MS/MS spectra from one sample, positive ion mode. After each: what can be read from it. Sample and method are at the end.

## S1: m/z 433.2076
231.1692	5% "C11H23N2O3+"
229.1521	6%
206.0991	13%
205.0972	99% "C11H13N2O2+"
189.0730	14%
188.0697	100% "C11H10NO2+"
170.0578	4%
159.0907	5% "C10H11N2+"
146.0597	16% "C9H8NO+"
144.0808	5% "C10H10N+"
132.0789	4%
128.0641	3%
118.0641	5% "C8H8N+"
Annotation: C21H29N4O6+; most likely C21H28N4O6 as [M+H]+. No structure assigned. Eluted at 2.3 min.

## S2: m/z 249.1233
247.1059	28%
241.1371	9%
240.1585	13%
233.1048	20% "C13H15NO3+•"
232.0968	100% "C13H14NO3+ (loss of NH3)"
231.1140	45%
230.1040	20% "C13H14N2O2+•"
225.1474	9%
225.1214	15%
214.0898	42%
203.1251	12%
196.0807	24%
189.0771	10%
188.0699	33% "C11H10NO2+ (loss of C2H7NO)"
174.0939	15%
172.0763	24%
168.0791	22%
165.1366	11%
158.0968	59% "C11H12N+ (loss of C2H5NO3)"
148.0675	9%
146.0588	16% "C9H8NO+"
145.0828	10%
144.0798	26% "C10H10N+"
132.0809	10% "C9H10N+"
118.0648	27% "C8H8N+"
117.0702	9% "C9H9+"
114.0470	8%
86.0958	13% "C5H12N+"
Annotation: Ion formula C13H17N2O3+; adduct and structure open. Eluted at 2.4 min.
Candidates, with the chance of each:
2-amino-3-[2-(2-hydroxyethyl)-1H-indol-3-yl]propanoic acid, NC(Cc1c(CCO)[nH]c2ccccc12)C(=O)O as [M+H]+ 0.20
2-(4-oxopentyl)isoindole-1,3-dione, CC(=O)CCCN1C(=O)c2ccccc2C1=O as [M+NH4]+ 0.03
something else 0.77

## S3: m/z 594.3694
594.3698	100% "precursor"
591.2519	4%
579.3320	6%
578.3480	19%
577.3425	100% "C25H53O14+ (loss of NH3)"
330.2341	3%
323.0931	4%
195.1227	4% "C8H19O5+"
189.1098	10%
177.1131	14%
145.0861	5% "C7H13O3+"
134.0892	4%
133.0852	38% "C6H13O3+"
124.1110	3%
101.0578	5%
89.0591	29% "C4H9O2+"
86.0949	3%
Annotation: C25H56NO14+; most likely C25H52O14 as [M+NH4]+. No structure assigned. Class: Glycerolipids. Eluted at 3.0 min.
Candidates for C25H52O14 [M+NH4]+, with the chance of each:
OCCOCCOCCOCCOCCOCCOCC(O)COCCOCCOCCOCCOCCO (in silico) 0.06
OCCOCCOCCOCCOCCOCCOCCOCC(O)COCCOCCOCCOCCO (in silico) 0.04
something else 0.90

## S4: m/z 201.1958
201.1954	100% "precursor"
195.0415	4%
192.0742	3%
185.1778	2%
184.1680	13% "C11H22NO+ (loss of NH3)"
183.8441	1%
182.1188	2%
178.1125	2%
178.0179	2%
177.0438	2%
173.1265	2%
172.0535	3%
159.9455	2%
159.0158	2%
156.0154	2%
141.0233	2%
140.0374	3%
123.0666	2%
123.0552	2%
120.0677	3%
115.1241	2%
103.1217	6% "C5H15N2+ (loss of C6H10O)"
103.0527	2%
100.0730	3%
99.0432	2%
86.0955	27% "C5H12N+"
Annotation: C11H25N2O+; most likely C11H24N2O as [M+H]+. No structure assigned. Eluted at 2.8 min.

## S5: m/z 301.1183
301.1169	100% "precursor"
299.1909	4%
299.1618	5%
283.1734	9%
283.1056	10% "C16H15N2O3+ (loss of H2O)"
260.1100	5%
259.1074	34% "C14H15N2O3+ (loss of C2H2O)"
243.0910	5%
241.0975	9% "C14H13N2O2+ (loss of C2H4O2)"
231.1132	4% "C13H15N2O2+ (loss of C3H2O2)"
227.1185	4% "C14H15N2O+ (loss of C2H2O3)"
224.0736	6%
218.0986	6%
217.0963	18% "C12H13N2O2+ (loss of C4H4O2)"
201.0749	7%
200.0707	28% "C12H10NO2+"
199.0867	12% "C12H11N2O+"
194.1260	3%
185.1316	8% "C14H17+"
183.0624	4%
183.0430	9% "C12H7O2+"
172.0751	13% "C11H10NO+"
171.0989	4%
158.1154	4%
144.0816	4%
133.0634	5% "C9H9O+"
132.1020	11%
86.0948	6%
Annotation: C16H17N2O4+; most likely C16H16N2O4 as [M+H]+. No structure assigned. Eluted at 2.7 min.
Candidates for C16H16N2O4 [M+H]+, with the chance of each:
CC(=O)Nc1ccc(O)c(-c2cc(NC(C)=O)ccc2O)c1 0.50
CC(=O)Nc1cc(-c2ccc(O)c(NC(C)=O)c2)ccc1O 0.10
CC(=O)c1ccc(O)c(-c2cc(C(C)=O)c(N)c(N)c2O)c1 0.04
something else 0.36

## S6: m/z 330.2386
330.2381	97% "precursor"
246.1872	5%
231.1667	5%
214.1639	6%
213.1589	47% "C11H21N2O2+"
200.1450	3%
199.1418	11%
195.1459	7%
173.1274	5% "C8H17N2O2+"
130.1057	4%
129.1012	100% "C6H13N2O+"
84.0799	15% "C5H10N+"
Annotation: C16H32N3O4+; most likely C16H31N3O4 as [M+H]+. No structure assigned. Eluted at 3.0 min.

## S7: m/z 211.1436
211.1438	100% "precursor"
202.0874	1%
195.1342	2%
194.1278	4%
193.1326	22% "C11H17N2O+ (loss of H2O)"
193.0848	2%
193.0324	2%
192.1544	2%
192.0441	3%
172.0325	2%
167.9968	2%
165.1306	5%
165.0934	2%
164.1113	2%
163.0799	1%
155.9684	2%
151.1231	2% "C9H15N2+ (loss of C2H4O2)"
142.0878	1%
139.0386	2%
136.1041	1%
135.0887	2%
130.0873	2%
119.0496	1% "C8H7O+ (loss of C3H12N2O)"
110.0787	2%
109.0829	2%
100.0543	1%
87.1003	2%
85.1112	2%
Annotation: Ion formula C11H19N2O2+; adduct and structure open. Eluted at 2.6 min.

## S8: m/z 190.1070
190.1058	78% "precursor"
186.0879	14%
175.8733	7%
172.0572	12%
162.0911	6%
155.0856	6%
148.0940	6%
144.1007	100% "C7H14NO2+ (loss of CH2O2)"
131.0899	6%
130.0850	25% "C6H12NO2+ (loss of C2H4O2)"
129.0566	5%
120.0557	6%
86.0965	5% "C5H12N+"
Annotation: Ion formula C8H16NO4+; adduct and structure open. Class: Carboxylic acids and derivatives. Eluted at 0.7 min.

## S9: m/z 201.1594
201.1587	100% "precursor"
195.0459	5%
194.1093	5%
193.1036	5%
193.0346	5%
189.0642	5%
189.0461	6%
188.0746	5%
185.0680	6%
183.1521	7%
182.0843	6%
166.0836	5%
159.1506	23%
146.1453	5%
145.1322	65% "C7H17N2O+ (loss of C3H4O)"
143.0621	4%
142.1224	19% "C8H16NO+ (loss of C2H5NO)"
134.0583	5%
131.1159	4%
130.0902	4%
128.1066	22% "C7H14NO+ (loss of C3H7NO)"
112.1096	6%
109.0270	6%
102.0907	6% "C5H12NO+ (loss of C5H9NO)"
101.0775	4%
86.0959	38% "C5H12N+"
86.0781	8%
84.0790	6%
Annotation: C10H21N2O2+; most likely C10H20N2O2 as [M+H]+. No structure assigned. Class: Carboxylic acids and derivatives. Eluted at 2.5 min.
Candidates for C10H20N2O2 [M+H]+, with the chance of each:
CCC(=O)NCCCCCNC(C)=O (in silico) 0.11
something else 0.89

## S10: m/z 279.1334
279.1351	59% "precursor"
137.0770	9%
136.0755	100% "C8H10NO+ tyrosine immonium"
119.0494	6% "C8H7O+"
117.0735	6%
116.0701	80% "C5H10NO2+ from *N1CCCC1C(=O)O"
Annotation: Level 2: tyrosyl-proline | C14H18N2O4 | [M+H]+ | NC(Cc1ccc(O)cc1)C(=O)N1CCCC1C(=O)O. Belongs to Organic acids and derivatives > Carboxylic acids and derivatives. Eluted at 2.2 min.

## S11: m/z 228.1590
228.1584	10% "precursor"
128.0695	10% "C6H10NO2+"
116.0699	100% "C5H10NO2+"
86.0960	40% "C5H12N+"
Annotation: Ion formula C12H22NO3+; adduct and structure open. Class: Carboxylic acids and derivatives. Eluted at 2.4 min.
Candidates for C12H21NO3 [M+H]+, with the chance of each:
1-[(2S)-2,3-dimethylpentanoyl]pyrrolidine-2-carboxylic acid, CCC(C)C(C)C(=O)N1CCCC1C(=O)O 0.06
1-(3,4-dimethylpentanoyl)pyrrolidine-2-carboxylic acid, CC(C)C(C)CC(=O)N1CCCC1C(=O)O 0.04
1-heptanoylpyrrolidine-2-carboxylic acid, CCCCCCC(=O)N1CCCC1C(=O)O (in silico) 0.03
something else 0.87

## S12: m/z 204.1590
204.1588	93% "precursor"
186.1455	4%
183.1096	5%
183.0787	4%
176.1302	3%
163.0514	4%
157.0730	3%
145.1046	4%
144.1075	3%
143.1057	50% "C8H15O2+ (loss of C2H7NO)"
142.1209	3%
107.0907	9%
106.0853	100% "C4H12NO2+ (loss of C6H10O)"
88.0760	55% "C4H10NO+"
86.0962	9% "C5H12N+"
85.0638	6% "C5H9O+"
83.0900	6%
Annotation: C10H22NO3+; most likely C10H21NO3 as [M+H]+. No structure assigned. Eluted at 3.0 min.
Candidates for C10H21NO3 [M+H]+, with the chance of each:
N,N-bis(2-hydroxyethyl)hexanamide, CCCCCC(=O)N(CCO)CCO 0.14
N,N-bis(2-hydroxyethyl)-2,3-dimethylbutanamide, CC(C)C(C)C(=O)N(CCO)CCO 0.04
N,N-bis(2-hydroxyethyl)-3-methylpentanamide, CCC(C)CC(=O)N(CCO)CCO 0.04
something else 0.78

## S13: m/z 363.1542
317.1153	4%
270.0333	6%
252.0155	4%
233.1143	5%
231.1005	6% "C14H15O3+"
217.1563	4%
213.0874	6% "C9H13N2O4+"
202.0227	3%
183.0844	15%
182.9879	4%
182.0808	100% "C9H12NO3+"
175.1091	5%
174.0389	3%
165.0561	43% "C12H7N+•"
147.0456	7%
141.0996	3%
140.9995	3%
136.0761	36% "C8H10NO+"
132.1017	20% "C6H14NO2+"
123.0436	17% "C7H7O2+"
120.0530	4%
119.0476	4%
86.0947	5%
84.0429	4%
Annotation: Ion formula C18H23N2O6+; adduct and structure open. Class: Carboxylic acids and derivatives. Eluted at 0.6 min.

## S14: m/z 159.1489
159.1487	100% "precursor"
143.1263	1%
142.1221	20% "C8H16NO+ (loss of NH3)"
103.1230	1% "C5H15N2+ from *NCCCCCN"
87.0983	1%
86.0956	17% "C5H12N+ from *CCCCCN"
86.0593	3% "C4H8NO+ from *CNC(=O)CC"
Annotation: C3:0 Cadaverine, CCC(=O)NCCCCCN; C8H18N2O, [M+H]+. No standard was run. Class: Carboxylic acids and derivatives. Eluted at 0.7 min.
Candidates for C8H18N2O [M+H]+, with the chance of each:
C3:0 Cadaverine, CCC(=O)NCCCCCN 0.98
something else 0.02

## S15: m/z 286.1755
286.1791	8%
269.1303	4%
267.1718	10%
261.1396	3%
259.1419	3%
248.0588	4%
246.1456	4%
226.1178	4% "C10H16N3O3+ (loss of C3H8O)"
213.1231	5% "C10H17N2O3+ (loss of C3H7NO)"
205.0933	9%
199.1001	3%
198.1157	5%
188.0700	9%
178.1227	5% "C11H16NO+"
172.1131	7%
171.1124	11% "C8H15N2O2+"
160.0886	4%
158.1147	5%
157.0961	7% "C7H13N2O2+"
151.0694	3%
144.1181	3%
143.1179	63% "C7H15N2O+"
129.0974	7%
120.0788	4%
117.0695	3%
116.0698	100% "C5H10NO2+"
110.0637	3%
86.0964	11% "C5H12N+"
Annotation: C13H24N3O4+; most likely C13H23N3O4 as [M+H]+. No structure assigned. Class: Carboxylic acids and derivatives. Eluted at 2.6 min.
Candidates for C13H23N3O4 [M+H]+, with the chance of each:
Gly-Leu-Pro, CC(C)CC(NC(=O)CN)C(=O)N1CCCC1C(=O)O 0.26
Gly-Ile-Pro, CCC(C)C(NC(=O)CN)C(=O)N1CCCC1C(=O)O 0.11
CC(C)CC(N)C(=O)NCC(=O)N1CCCC1C(=O)O 0.05
something else 0.58

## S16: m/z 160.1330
160.1328	100% "precursor"
158.0792	4%
157.0512	5%
153.9631	5%
146.0484	8%
143.1265	5%
142.1213	28% "C8H16NO+ (loss of H2O)"
138.8905	4%
132.0797	13%
132.0624	6%
116.0036	5%
113.9618	4%
113.0573	6%
105.1097	5%
104.1065	48% "C5H14NO+ (loss of C3H4O)"
102.0893	5%
100.0586	4%
91.0556	6%
87.0975	5%
87.0773	5%
86.0955	26% "C5H12N+ (loss of C3H6O2)"
86.0589	13% "C4H8NO+ (loss of C4H10O)"
84.0810	4% "C5H10N+ (loss of C3H8O2)"
76.0372	4%
Annotation: Ion formula C8H18NO2+; adduct and structure open. Class: Carboxylic acids and derivatives. Eluted at 2.3 min.

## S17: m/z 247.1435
247.1448	24% "precursor"
229.0955	16%
189.0749	10%
188.0705	100% "C11H10NO2+ (loss of C3H9N)"
170.0601	6% "C11H8NO+ (loss of C3H11NO)"
146.0593	28% "C9H8NO+"
144.0817	7%
142.0648	3%
118.0629	8%
Annotation: Ion formula C14H19N2O2+; adduct and structure open. Eluted at 2.4 min.

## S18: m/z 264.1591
218.1552	6%
167.0904	11%
166.0867	100% "C9H12NO2+ from *NC(Cc1ccccc1)C(=O)O"
121.0846	10%
120.0807	65% "C8H10N+ phenylalanine immonium"
99.0804	9% "C6H11O+ from *C(=O)CCCCC"
Annotation: Neutral formula C15H21NO3 ([M+H]+); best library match Phe-C6:0, SMILES CCCCCC(=O)NC(Cc1ccccc1)C(=O)O. Eluted at 4.5 min.

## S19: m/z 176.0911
176.0924	30% "precursor"
159.9486	3%
158.0779	8%
158.0560	4%
149.0506	6%
147.0737	5%
138.0570	3%
130.0859	9% "C6H12NO2+ (loss of CH2O2)"
118.0807	5%
106.0486	100% "C3H8NO3+ (loss of C4H6O)"
88.0376	10%
84.9579	4%
Annotation: C7H14NO4+; most likely C7H13NO4 as [M+H]+. No structure assigned. Eluted at 0.8 min.

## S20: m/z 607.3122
607.3157	11% "precursor"
482.2262	5% "C26H32N3O6+"
358.1801	5% "C24H24NO2+"
319.1616	6%
318.1497	19%
317.1490	100% "C17H21N2O4+"
315.1328	11% "C17H19N2O4+"
304.1708	4%
303.1712	5%
301.1511	5%
289.1575	4%
287.1391	4% "C16H19N2O3+"
257.1272	5% "C15H17N2O2+"
180.1017	19% "C10H14NO2+"
168.1026	9%
133.0843	5%
89.0624	4%
Annotation: C33H43N4O7+; most likely C33H42N4O7 as [M+H]+. No structure assigned. Class: Tetrapyrroles and derivatives. Eluted at 4.0 min.
Candidates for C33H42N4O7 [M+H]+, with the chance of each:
C=CC1=C(C)C(Cc2[nH]c(Cc3[nH]c(C=C4NC(=O)C(C)C4CC)c(C)c3CCC(=O)O)c(CC(O)C(=O)O)c2C)NC1=O 0.08
C=CC1=C(C)C(Cc2[nH]c(Cc3[nH]c(C=C4NC(=O)C(C)C4CCO)c(C)c3CCC(=O)O)c(CCC(=O)O)c2C)NC1=O 0.04
C=CC1=C(C)C(Cc2[nH]c(Cc3[nH]c(C=C4NC(=O)C(C)C4C(C)O)c(C)c3CCC(=O)O)c(CCC(=O)O)c2C)NC1=O 0.04
CC=C1C(=O)NC(Cc2[nH]c(Cc3[nH]c(C=C4NC(=O)C(C)C4CC)c(C)c3CCC(=O)O)c(CCC(=O)O)c2C)C1=CO 0.03
something else 0.81

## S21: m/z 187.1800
187.1802	100% "precursor"
181.9523	1%
171.1565	1%
170.1542	16% "C10H20NO+ (loss of NH3)"
146.0598	1%
103.1224	3% "C5H15N2+ (loss of C5H8O)"
87.0987	1%
86.0958	16% "C5H12N+"
85.0640	2% "C5H9O+"
Annotation: C10H23N2O+; most likely C10H22N2O as [M+H]+. No structure assigned. Eluted at 2.4 min.
Candidates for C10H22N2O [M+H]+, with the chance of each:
C5:0 Cadaverine, CCCCC(=O)NCCCCCN (in silico) 0.06
N-(5-aminopentyl)-3-methylbutanamide, CC(C)CC(=O)NCCCCCN (in silico) 0.05
something else 0.89

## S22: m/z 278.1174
278.1173	51% "precursor"
185.0783	13%
184.0752	100% "C12H10NO+ (loss of C6H6O)"
183.0674	15% "C12H9NO+•"
167.0727	13% "C12H9N+•"
Annotation: Level 4: C18H15NO2 | [M+H]+. Eluted at 2.8 min.

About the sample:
Source: Homo sapiens
Mass spectrometer: maXis
Study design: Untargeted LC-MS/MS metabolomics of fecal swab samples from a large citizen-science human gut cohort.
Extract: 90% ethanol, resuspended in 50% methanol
Clinical group: unhealthy (not otherwise specified)
Material: feces
Study: AmericanGut3K dataset
Tags: Fecal
